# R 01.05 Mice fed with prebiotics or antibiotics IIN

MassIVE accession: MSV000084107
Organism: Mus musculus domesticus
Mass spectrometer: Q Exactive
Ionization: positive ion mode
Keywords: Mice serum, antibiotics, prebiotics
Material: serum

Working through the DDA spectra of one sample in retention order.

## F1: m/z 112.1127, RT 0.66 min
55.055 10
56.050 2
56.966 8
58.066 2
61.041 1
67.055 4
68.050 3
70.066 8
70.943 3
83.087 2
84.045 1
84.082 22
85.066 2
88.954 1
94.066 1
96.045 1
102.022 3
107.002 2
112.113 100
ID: Composition C7H14N+; not identified further. Possibly formed in the source. (p = 0.91).
Peaks: 55.055 C4H7+ (C3H7N lost); 56.050 C3H6N+ (C4H8 lost); 58.066 C3H8N+ (C4H6 lost); 67.055 C5H7+ (C2H7N lost); 68.050 C4H6N+ (C3H8 lost); 70.066 C4H8N+ (C3H6 lost); 83.087 C6H11+ (CH3N lost); 84.082 C5H10N+ (C2H4 lost); 112.113 C7H14N+ precursor

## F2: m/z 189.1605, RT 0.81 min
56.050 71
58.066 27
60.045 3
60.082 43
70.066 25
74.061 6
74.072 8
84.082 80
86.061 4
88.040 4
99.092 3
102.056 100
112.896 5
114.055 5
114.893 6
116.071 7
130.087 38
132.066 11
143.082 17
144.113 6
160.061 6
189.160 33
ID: Composition C9H21N2O2+; not identified further. (p = 1.00).
Peaks: 56.050 C3H6N+; 58.066 C3H8N+; 60.082 C3H10N+; 70.066 C4H8N+; 74.061 C3H8NO+; 84.082 C5H10N+; 86.061 C4H8NO+; 88.040 C3H6NO2+; 102.056 C4H8NO2+ (C5H13N lost); 116.071 C5H10NO2+ (C4H11N lost); 130.087 C6H12NO2+ (C3H9N lost); 189.160 C9H21N2O2+ precursor
Structure candidates for C9H20N2O2 [M+H]+, most likely first: Nepsilon,nepsilon,nepsilon-trimethyllysine, C[N+](C)(C)CCCCC(N)C(=O)[O-], p=0.24; none of these, p=0.76

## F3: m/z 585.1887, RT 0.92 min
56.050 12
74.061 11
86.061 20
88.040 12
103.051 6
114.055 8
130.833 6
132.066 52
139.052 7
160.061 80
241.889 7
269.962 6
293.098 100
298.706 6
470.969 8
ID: Composition C20H33N4O16+; not identified further. Likely class: Carboxylic acids and derivatives. (p = 0.99).
Peaks: 56.050 C3H6N+; 74.061 C3H8NO+; 86.061 C4H8NO+; 88.040 C3H6NO2+; 103.051 C3H7N2O2+; 114.055 C5H8NO2+; 132.066 C5H10NO3+; 139.052 C6H7N2O2+; 160.061 C6H10NO4+; 293.098 C10H17N2O8+

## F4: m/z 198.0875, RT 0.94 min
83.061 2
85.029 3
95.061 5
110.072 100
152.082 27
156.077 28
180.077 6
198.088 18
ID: Level 2: N-Acetylhistidine | C8H11N3O3 | [M+H]+ | CC(=O)NC(Cc1cnc[nH]1)C(=O)O. Belongs to Carboxylic acids and derivatives.
Peaks: 95.061 C5H7N2+; 110.072 C5H8N3+ histidine immonium; 152.082 C7H10N3O+ (CH2O2 lost); 156.077 C6H10N3O2+ (C2H2O lost); 180.077 C8H10N3O2+ (H2O lost); 198.088 C8H12N3O3+ precursor

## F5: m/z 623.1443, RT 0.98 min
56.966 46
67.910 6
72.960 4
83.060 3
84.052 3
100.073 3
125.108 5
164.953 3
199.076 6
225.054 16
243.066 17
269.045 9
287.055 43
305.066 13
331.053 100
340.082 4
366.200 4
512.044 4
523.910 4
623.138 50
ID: Composition C20H32KN4O16+; not identified further. This ion alone may not settle the call. (p = 0.93).
Peaks: 125.108 C7H13N2+; 199.076 C13H11O2+

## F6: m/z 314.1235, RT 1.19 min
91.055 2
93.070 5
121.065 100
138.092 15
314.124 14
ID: Level 2: Tyramine glucuronide | C14H19NO7 | [M+H]+ | NCCc1ccc(OC2OC(C(=O)O)C(O)C(O)C2O)cc1 A positional isomer or stereoisomer could give the same spectrum. Belongs to Organic oxygen compounds > Organooxygen compounds.
Peaks: 91.055 C7H7+; 93.070 C7H9+; 121.065 C8H9O+; 138.092 C8H12NO+; 314.124 C14H20NO7+ precursor

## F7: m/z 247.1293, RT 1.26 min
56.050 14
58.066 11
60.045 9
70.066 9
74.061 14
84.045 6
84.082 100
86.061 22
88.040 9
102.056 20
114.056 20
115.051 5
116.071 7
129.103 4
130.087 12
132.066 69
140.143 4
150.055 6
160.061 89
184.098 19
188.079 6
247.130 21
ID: Composition C10H19N2O5+; not identified further. Likely class: Carboxylic acids and derivatives. (p = 0.96).
Peaks: 56.050 C3H6N+; 58.066 C3H8N+; 60.045 C2H6NO+; 70.066 C4H8N+; 74.061 C3H8NO+; 84.045 C4H6NO+; 84.082 C5H10N+; 86.061 C4H8NO+; 88.040 C3H6NO2+; 102.056 C4H8NO2+; 114.056 C5H8NO2+; 115.051 C4H7N2O2+; 116.071 C5H10NO2+; 129.103 C6H13N2O+; 130.087 C6H12NO2+; 132.066 C5H10NO3+; 140.143 C9H18N+; 150.055 C8H8NO2+ (C2H11NO3 lost); 160.061 C6H10NO4+ (C4H9NO lost); 184.098 C9H14NO3+ (CH5NO2 lost); 247.130 C10H19N2O5+ precursor

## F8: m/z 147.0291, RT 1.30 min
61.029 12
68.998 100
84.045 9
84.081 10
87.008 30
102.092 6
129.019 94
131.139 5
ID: Composition C5H7O5+; not identified further. Possibly formed in the source. (p = 1.00).
Peaks: 61.029 C2H5O2+ (C3H2O3 lost); 68.998 C3HO2+ (C2H6O3 lost); 87.008 C3H3O3+ (C2H4O2 lost); 129.019 C5H5O4+ (H2O lost)

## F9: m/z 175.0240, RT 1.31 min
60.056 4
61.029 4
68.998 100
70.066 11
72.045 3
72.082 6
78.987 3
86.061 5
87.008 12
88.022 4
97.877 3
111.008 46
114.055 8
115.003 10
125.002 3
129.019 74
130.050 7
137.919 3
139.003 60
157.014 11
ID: Level 4: C6H7O6+.
Peaks: 61.029 C2H5O2+; 68.998 C3HO2+; 87.008 C3H3O3+ (C3H4O3 lost); 111.008 C5H3O3+ (CH2O2 + H2O lost); 115.003 C4H3O4+ (C2H4O2 lost); 129.019 C5H5O4+ (CH2O2 lost); 157.014 C6H5O5+ (H2O lost)

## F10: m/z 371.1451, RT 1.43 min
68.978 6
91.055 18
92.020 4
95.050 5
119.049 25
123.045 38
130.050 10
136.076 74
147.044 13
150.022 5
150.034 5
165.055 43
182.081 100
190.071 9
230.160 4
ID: Composition C16H23N2O8+; not identified further. This ion alone may not settle the call. (p = 0.90).
Peaks: 91.055 C7H7+; 95.050 C6H7O+; 119.049 C8H7O+; 123.045 C7H7O2+; 130.050 C5H8NO3+; 136.076 C8H10NO+; 147.044 C9H7O2+; 165.055 C9H9O3+; 182.081 C9H12NO3+; 190.071 C7H12NO5+

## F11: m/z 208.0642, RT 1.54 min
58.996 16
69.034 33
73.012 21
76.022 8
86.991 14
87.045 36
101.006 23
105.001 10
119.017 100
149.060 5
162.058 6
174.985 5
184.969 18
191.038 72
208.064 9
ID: Composition C7H14NO4S+; not identified further. Likely class: Carboxylic acids and derivatives. (p = 1.00).
Peaks: 58.996 C2H3S+; 69.034 C4H5O+; 73.012 C3H5S+; 76.022 C2H6NS+; 86.991 C3H3OS+; 87.045 C4H7O2+; 101.006 C4H5OS+; 105.001 C3H5O2S+; 119.017 C4H7O2S+ (C3H7NO2 lost); 162.058 C6H12NO2S+ (CH2O2 lost); 191.038 C7H11O4S+ (NH3 lost); 208.064 C7H14NO4S+ precursor

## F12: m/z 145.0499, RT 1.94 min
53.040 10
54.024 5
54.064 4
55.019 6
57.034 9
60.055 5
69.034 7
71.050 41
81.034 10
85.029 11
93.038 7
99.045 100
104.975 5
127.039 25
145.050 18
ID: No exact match. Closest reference: Monomethyl glutaric acid, COC(=O)CCCC(=O)O ([M+H-H2O]+ 129.0546), shifted by +15.9949 (+O). (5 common, 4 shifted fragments) That gives C6H9O4+. Likely change: an extra oxygen (hydroxylated or oxidized form). The scaffold is a hypothesis.
Peaks: 53.040 C4H5+ (C2H4O4 lost); 55.019 C3H3O+ (C3H6O3 lost); 57.034 C3H5O+ (C3H4O3 lost); 69.034 C4H5O+ (C2H4O3 lost); 71.050 C4H7O+ (C2H2O3 lost); 81.034 C5H5O+ (CH2O2 + H2O lost); 85.029 C4H5O2+ (C2H4O2 lost); 99.045 C5H7O2+ (CH2O2 lost); 127.039 C6H7O3+ (H2O lost); 145.050 C6H9O4+ precursor

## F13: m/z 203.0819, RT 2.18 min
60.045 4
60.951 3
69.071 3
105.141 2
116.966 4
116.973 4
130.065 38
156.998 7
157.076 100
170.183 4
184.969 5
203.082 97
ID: Composition C11H11N2O2+; not identified further. (p = 1.00).
Peaks: 130.065 C9H8N+ (C2H3NO2 lost); 157.076 C10H9N2+ (CH2O2 lost); 203.082 C11H11N2O2+ precursor

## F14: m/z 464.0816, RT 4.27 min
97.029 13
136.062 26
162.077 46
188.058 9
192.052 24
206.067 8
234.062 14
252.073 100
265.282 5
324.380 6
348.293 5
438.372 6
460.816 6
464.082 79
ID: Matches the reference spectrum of 2-[[9-[(2S,3S,4R,5R)-3,4-dihydroxy-5-(phosphonooxymethyl)oxolan-2-yl]purin-6-yl]amino]butanedioic acid. Formula C14H18N5O11P, ion [M+H]+, structure O=C(O)CC(Nc1ncnc2c1ncn2C1OC(COP(=O)(O)O)C(O)C1O)C(=O)O. Regioisomers cannot be ruled out by MS2.
Peaks: 97.029 C5H5O2+; 136.062 C5H6N5+ protonated adenine; 188.058 C8H6N5O+; 464.082 C14H19N5O11P+ precursor

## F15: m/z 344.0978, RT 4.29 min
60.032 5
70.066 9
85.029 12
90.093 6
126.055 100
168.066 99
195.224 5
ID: Composition C14H18NO9+; not identified further. (p = 0.99).
Peaks: 70.066 C4H8N+; 85.029 C4H5O2+; 90.093 C4H12NO+; 126.055 C6H8NO2+; 168.066 C8H10NO3+

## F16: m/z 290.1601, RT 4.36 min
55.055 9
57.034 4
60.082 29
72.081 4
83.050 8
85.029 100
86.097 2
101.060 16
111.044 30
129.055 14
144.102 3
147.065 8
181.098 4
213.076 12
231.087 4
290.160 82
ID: CAR 6:1;O2, C13H23NO6, [M+H]+ (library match). Belongs to acylcarnitine.
Peaks: 55.055 C4H7+; 57.034 C3H5O+; 60.082 C3H10N+; 83.050 C5H7O+; 85.029 C4H5O2+; 101.060 C5H9O2+; 111.044 C6H7O2+; 129.055 C6H9O3+; 144.102 C7H14NO2+; 213.076 C10H13O5+ (C3H11NO lost); 231.087 C10H15O6+ (C3H9N lost); 290.160 C13H24NO6+ precursor

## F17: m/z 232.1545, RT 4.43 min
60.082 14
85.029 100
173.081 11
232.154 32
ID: [M]+ of CAR 4:0, C11H22NO4; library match, given at the level the spectrum supports.
Peaks: 60.082 C3H10N+; 85.029 C4H5O2+; 173.081 C8H13O4+ (C3H9N lost); 232.154 C11H22NO4+ precursor

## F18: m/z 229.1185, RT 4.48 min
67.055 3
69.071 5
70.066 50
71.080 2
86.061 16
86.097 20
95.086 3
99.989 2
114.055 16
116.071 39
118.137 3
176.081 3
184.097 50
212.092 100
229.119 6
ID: Likely formula C10H16N2O4 ([M+H]+, ion C10H17N2O4+). Likely class: Carboxylic acids and derivatives. (p = 0.96).
Peaks: 69.071 C5H9+; 70.066 C4H8N+; 86.061 C4H8NO+; 86.097 C5H12N+; 114.055 C5H8NO2+; 116.071 C5H10NO2+; 184.097 C9H14NO3+ (CH3NO lost); 212.092 C10H14NO4+ (NH3 lost); 229.119 C10H17N2O4+ precursor
Structure candidates for C10H16N2O4 [M+H]+, most likely first: CC(CC(N)=O)C(=O)N1CCCC1C(=O)O, p=0.43; Hydroxyprolyl-Proline, O=C(O)C1CCCN1C(=O)C1CC(O)CN1, p=0.06; NC(=O)CCCC(=O)N1CCCC1C(=O)O (in silico), p=0.04; 1-[(2S)-2-acetamidopropanoyl]pyrrolidine-2-carboxylic acid, CC(=O)NC(C)C(=O)N1CCCC1C(=O)O, p=0.03; none of these, p=0.44

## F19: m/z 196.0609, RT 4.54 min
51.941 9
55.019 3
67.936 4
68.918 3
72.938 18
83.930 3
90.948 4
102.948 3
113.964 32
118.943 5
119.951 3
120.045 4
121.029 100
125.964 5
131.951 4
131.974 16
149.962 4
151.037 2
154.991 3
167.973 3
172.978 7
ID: Composition C9H10NO4+; not identified further. (p = 1.00).
Peaks: 121.029 C7H5O2+ (C2H5NO2 lost)

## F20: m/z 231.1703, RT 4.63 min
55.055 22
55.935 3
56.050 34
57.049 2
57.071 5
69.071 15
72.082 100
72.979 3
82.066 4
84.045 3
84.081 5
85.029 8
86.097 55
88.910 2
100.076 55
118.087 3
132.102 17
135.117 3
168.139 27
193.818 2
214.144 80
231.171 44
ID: Likely formula C11H22N2O3 ([M+H]+, ion C11H23N2O3+). (p = 0.97).
Peaks: 55.055 C4H7+; 56.050 C3H6N+; 57.071 C4H9+; 69.071 C5H9+; 72.082 C4H10N+; 82.066 C5H8N+; 84.081 C5H10N+; 85.029 C4H5O2+; 86.097 C5H12N+; 100.076 C5H10NO+; 132.102 C6H14NO2+ (C5H9NO lost); 168.139 C10H18NO+ (CH5NO2 lost); 214.144 C11H20NO3+ (NH3 lost); 231.171 C11H23N2O3+ precursor
Structure candidates for C11H22N2O3 [M+H]+, most likely first: Valylleucine, CC(C)CC(NC(=O)C(N)C(C)C)C(=O)O, p=0.15; ValylIsoleucine, CCC(C)C(NC(=O)C(N)C(C)C)C(=O)O, p=0.09; none of these, p=0.76
